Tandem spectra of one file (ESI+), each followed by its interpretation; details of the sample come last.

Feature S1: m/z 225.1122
(44.9523, 1)
(55.0177, 100) (C3H3O+ (loss of C9H14O3))
(57.0697, 3)
(69.0811, 2)
(79.0540, 15) (C6H7+ (loss of C6H10O4))
(81.0695, 41) (C6H9+ (loss of C6H8O4))
(92.9095, 1)
(93.0694, 2)
(95.0850, 3)
(99.0802, 2)
(105.0330, 29) (C7H5O+ (loss of C5H12O3))
(147.0437, 4)
(171.9038, 2)
-> The ion is C12H17O4+. RT = 1882 s

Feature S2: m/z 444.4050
(57.0698, 7) (C4H9+)
(71.0854, 13) (C5H11+)
(81.0698, 2)
(95.0855, 1)
(97.0644, 1)
(121.1009, 8) (C9H13+)
(139.1115, 20) (C9H15O+)
(149.0955, 2)
(157.1218, 2)
(167.1065, 3)
(185.1170, 70) (C10H17O3+)
(203.1275, 100) (C10H19O4+)
(221.0846, 3)
(222.0844, 1)
(239.0960, 2)
(240.0950, 2)
(315.2508, 2)
-> The ion is C26H54NO4+. Class: Fatty Acyls. RT = 1882 s

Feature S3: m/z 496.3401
(64.0229, 1)
(86.0961, 5) (C5H12N+)
(104.1067, 60) (C5H14NO+)
(125.0004, 1)
(184.0731, 100) (C5H15NO4P+)
(214.9277, 1)
(258.1086, 1)
(295.0834, 1)
(313.2754, 2)
(328.0828, 3)
(384.1458, 4)
(440.2079, 7)
(478.3316, 3)
(496.3416, 12) (precursor)
-> Lipid: LPC 16:0 (C24H50NO7P, [M+H]+). RT = 1882 s

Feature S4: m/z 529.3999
(86.0964, 5) (C5H12N+)
(104.1066, 71) (C5H14NO+)
(184.0730, 100) (C9H12O4+•)
(464.7237, 2)
(511.3898, 6) (C32H51N2O3+ (loss of H2O))
(529.4001, 14) (precursor)
-> Level 4: C32H53N2O4+. RT = 1882 s

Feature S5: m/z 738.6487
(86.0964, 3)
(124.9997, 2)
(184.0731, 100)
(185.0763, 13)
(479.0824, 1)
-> Unknown. RT = 1882 s

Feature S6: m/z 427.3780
(57.0698, 15) (C4H9+)
(64.9126, 5)
(65.0628, 5)
(66.9060, 5)
(71.0853, 21) (C5H11+)
(73.0468, 30)
(81.0699, 5) (C6H9+)
(83.0489, 5) (C5H7O+)
(91.0573, 21)
(95.0852, 9) (C7H11+)
(99.0440, 8) (C5H7O2+)
(121.1011, 7) (C9H13+)
(122.1043, 9)
(139.1116, 19) (C9H15O+)
(140.1151, 13)
(149.0448, 28)
(149.0958, 9) (C10H13O+)
(163.1116, 22) (C11H15O+)
(165.0908, 100) (C10H13O2+)
(167.0553, 14)
(175.1115, 5) (C12H15O+)
(177.0909, 6)
(185.1172, 33) (C10H17O3+)
(186.1205, 27)
(187.1222, 6)
(191.1063, 9)
(203.1273, 41) (C10H19O4+)
(204.1310, 40)
(205.1199, 10)
(341.0182, 9)
(359.0287, 45)
-> Likely formula C26H50O4 ([M+H]+, ion C26H51O4+). Class: Fatty Acyls. RT = 1884 s.
Candidates for C26H50O4 [M+H]+, with the chance of each: Dioctyl sebacate, CCCCCCCCOC(=O)CCCCCCCCC(=O)OCCCCCCCC (0.25) | bis (2ethylhexyl) sebacate, CCCCC(CC)COC(=O)CCCCCCCCC(=O)OCC(CC)CCCC (0.22) | bis(6-methylheptyl) decanedioate, CC(C)CCCCCOC(=O)CCCCCCCCC(=O)OCCCCCC(C)C (0.04) | not listed (0.49)

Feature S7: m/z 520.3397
(86.0963, 4) (C5H12N+)
(102.1274, 8) (C6H16N+)
(104.1068, 54) (C5H14NO+)
(160.0676, 2)
(184.0732, 100) (C5H15NO4P+)
(264.2692, 3)
(321.2691, 2)
(484.3448, 3)
(502.3307, 5)
(520.3402, 11) (precursor)
-> [M+H]+ of LPC 18:2, C26H50NO7P (rule-based lipid annotation). RT = 1884 s

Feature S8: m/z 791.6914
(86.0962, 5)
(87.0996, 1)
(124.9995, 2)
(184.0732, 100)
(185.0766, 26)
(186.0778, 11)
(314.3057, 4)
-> Unassigned. RT = 1887 s

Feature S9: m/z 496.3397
(87.0997, 4)
(104.1068, 62) (C5H14NO+)
(105.1101, 12)
(184.0730, 100) (C5H15NO4P+)
(185.0765, 24)
(432.3376, 5)
-> [M+H]+ of LPC 16:0, C24H50NO7P (rule-based lipid annotation). RT = 1888 s

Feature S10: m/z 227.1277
(55.0178, 11) (C3H3O+ (loss of C9H16O3))
(55.0541, 100) (C4H7+ (loss of C8H12O4))
(57.0697, 2)
(69.0699, 4)
(73.0283, 22) (C3H5O2+ (loss of C9H14O2))
(81.0698, 3)
(83.0853, 52) (C6H11+ (loss of C6H8O4))
(95.0855, 2)
(100.1118, 6)
(109.1013, 2)
(189.9362, 2)
-> Likely formula C12H18O4 ([M+H]+, ion C12H19O4+). RT = 1889 s.
Candidates for C12H18O4 [M+H]+, with the chance of each: 1,6-Bis(acryloyloxy)hexane, C=CC(=O)OCCCCCCOC(=O)C=C (0.49) | (3-methyl-5-prop-2-enoyloxypentyl) prop-2-enoate, C=CC(=O)OCCC(C)CCOC(=O)C=C (0.07) | 2-prop-2-enoyloxyhexyl prop-2-enoate, C=CC(=O)OCC(CCCC)OC(=O)C=C (0.04) | 5-prop-2-enoyloxyhexyl prop-2-enoate, C=CC(=O)OCCCCC(C)OC(=O)C=C (0.04) | not listed (0.36)

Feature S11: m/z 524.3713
(86.0961, 4) (C5H12N+)
(95.0852, 3)
(104.1067, 65) (C5H14NO+)
(184.0730, 100) (C5H15NO4P+)
(506.3628, 5)
(524.3716, 14) (precursor)
-> Fragments are those of a lysophosphatidylcholine. Mass fits LPC 18:0, C26H54NO7P, as [M+H]+. RT = 1889 s

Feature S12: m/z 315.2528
(55.0177, 14) (C3H3O+)
(55.0543, 6) (C4H7+)
(57.0696, 27) (C4H9+)
(66.9253, 5)
(69.0697, 14) (C5H9+)
(71.0852, 25) (C5H11+)
(81.0695, 24) (C6H9+)
(90.8950, 5)
(91.0538, 33) (C7H7+)
(92.0570, 24)
(93.0695, 13) (C7H9+)
(95.0851, 13) (C7H11+)
(97.0644, 13) (C6H9O+)
(97.1010, 10) (C7H13+)
(104.0287, 5)
(111.1162, 9) (C8H15+)
(121.1005, 50) (C9H13+ (loss of C9H22O4))
(139.1110, 100) (C9H15O+ (loss of C9H20O3))
(149.0227, 6)
(149.0590, 14)
(150.0255, 9)
(159.1155, 10) (C12H15+ (loss of C6H20O4))
(185.1162, 34) (C10H17O3+ (loss of C8H18O))
(203.1270, 39) (C10H19O4+ (loss of C8H16))
(211.2090, 6)
(226.1132, 7)
(230.1012, 6)
-> Likely formula C18H34O4 ([M+H]+, ion C18H35O4+). RT = 1890 s.
Candidates for C18H34O4 [M+H]+, with the chance of each: Dibutyl sebacate, CCCCOC(=O)CCCCCCCCC(=O)OCCCC (0.28) | 10-octoxy-10-oxodecanoic acid, CCCCCCCCOC(=O)CCCCCCCCC(=O)O (0.06) | 10-(2-ethylhexoxy)-10-oxodecanoic acid, CCCCC(CC)COC(=O)CCCCCCCCC(=O)O (0.04) | 9-nonanoyloxynonanoic acid, CCCCCCCCC(=O)OCCCCCCCCC(=O)O (0.03) | not listed (0.59)

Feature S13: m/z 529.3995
(86.0962, 6) (C5H12N+)
(102.1276, 7) (C6H16N+)
(104.1067, 71) (C5H14NO+)
(114.0523, 1)
(180.9672, 2)
(184.0731, 100) (C9H12O4+•)
(258.1111, 3)
(287.8670, 2)
(511.3898, 6) (C32H51N2O3+ (loss of H2O))
(529.4012, 14) (precursor)
-> The ion is best explained as C32H53N2O4+. RT = 1894 s

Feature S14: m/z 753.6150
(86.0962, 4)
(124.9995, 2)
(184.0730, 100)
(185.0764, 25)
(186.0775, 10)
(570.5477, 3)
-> No confident match or formula. RT = 1895 s

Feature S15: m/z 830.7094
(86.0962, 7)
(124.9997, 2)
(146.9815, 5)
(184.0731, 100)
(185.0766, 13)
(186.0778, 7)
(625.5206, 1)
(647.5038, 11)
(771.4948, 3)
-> Unknown. RT = 1895 s

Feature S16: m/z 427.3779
(57.0698, 15) (C4H9+)
(58.0732, 3)
(66.0218, 2)
(69.0700, 3)
(71.0853, 24) (C5H11+)
(72.0888, 4)
(81.0696, 4) (C6H9+)
(82.0733, 2)
(93.0695, 2)
(95.0856, 2)
(97.0646, 2)
(97.1007, 2)
(111.1168, 3)
(121.1008, 21) (C9H13+)
(122.1043, 12)
(139.1113, 51) (C9H15O+)
(140.1147, 26)
(149.0955, 6) (C10H13O+)
(150.0992, 2)
(157.1226, 4) (C9H17O2+)
(158.1259, 2)
(167.1058, 3)
(168.1096, 2)
(185.1167, 76) (C10H17O3+)
(186.1202, 49)
(203.1273, 100) (C10H19O4+)
(203.1497, 2)
(204.1307, 64)
(240.9521, 2)
(348.3759, 2)
-> Likely formula C26H50O4 ([M+H]+, ion C26H51O4+). Class: Fatty Acyls. RT = 1896 s.
Candidates for C26H50O4 [M+H]+, with the chance of each: bis (2ethylhexyl) sebacate, CCCCC(CC)COC(=O)CCCCCCCCC(=O)OCC(CC)CCCC (0.10) | Dioctyl sebacate, CCCCCCCCOC(=O)CCCCCCCCC(=O)OCCCCCCCC (0.10) | bis(6-methylheptyl) decanedioate, CC(C)CCCCCOC(=O)CCCCCCCCC(=O)OCCCCCC(C)C (0.03) | not listed (0.77)

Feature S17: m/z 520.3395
(86.0962, 5) (C5H12N+)
(102.1274, 12) (C6H16N+)
(104.1067, 55) (C5H14NO+)
(184.0731, 100) (C5H15NO4P+)
(215.7548, 2)
(264.2683, 3)
(286.0094, 3)
(300.0598, 3)
(502.3284, 5) (C26H49NO6P+ (loss of H2O))
(520.3423, 8) (precursor)
-> lysophosphatidylcholine; LPC 18:2; C26H50NO7P; [M+H]+. The chain is known only by its carbons and double bonds. RT = 1896 s

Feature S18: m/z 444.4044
(57.0698, 5) (C4H9+)
(71.0854, 14) (C5H11+)
(81.0696, 2)
(97.0644, 1)
(121.1009, 9) (C9H13+)
(139.1115, 22) (C9H15O+)
(149.0957, 2)
(157.1220, 2)
(167.1061, 2)
(185.1170, 75) (C10H17O3+)
(203.1276, 100) (C10H19O4+)
(221.0851, 1)
(222.0854, 1)
(239.0948, 1)
(315.2531, 2)
-> The ion is C26H54NO4+. Class: Fatty Acyls. RT = 1897 s

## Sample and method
Species: Homo sapiens
Acquired on: Orbitrap Eclipse
Study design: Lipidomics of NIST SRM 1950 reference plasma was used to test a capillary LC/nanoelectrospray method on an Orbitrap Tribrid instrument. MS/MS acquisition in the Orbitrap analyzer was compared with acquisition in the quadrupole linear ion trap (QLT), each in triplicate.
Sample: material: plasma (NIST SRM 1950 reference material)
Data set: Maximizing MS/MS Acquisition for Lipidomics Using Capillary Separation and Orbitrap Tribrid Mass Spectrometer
